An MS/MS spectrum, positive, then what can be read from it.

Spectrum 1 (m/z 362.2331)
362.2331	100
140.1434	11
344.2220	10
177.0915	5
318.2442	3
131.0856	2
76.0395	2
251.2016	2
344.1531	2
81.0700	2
Likely formula C21H31NO4 ([M+H]+, ion C21H32NO4+). Confidence 0.72. Retention 5.7 min.
Peak formulas, by exact mass: m/z 362.2331 C21H32NO4+ precursor; m/z 344.2220 C21H30NO3+; m/z 318.2442 C20H32NO2+; m/z 251.2016 C16H27O2+; m/z 177.0915 C11H13O2+; m/z 140.1434 C9H18N+; m/z 131.0856 C10H11+; m/z 81.0700 C6H9+; m/z 76.0395 C2H6NO2+

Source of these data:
Source given for the study: environmental samples
Mass spectrometer: Q Exactive
Method: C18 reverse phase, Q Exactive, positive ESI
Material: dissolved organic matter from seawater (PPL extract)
Extract: solid phase extraction (PPL), methanol
Dataset: Lab ETNP 2017 and 2018
MassIVE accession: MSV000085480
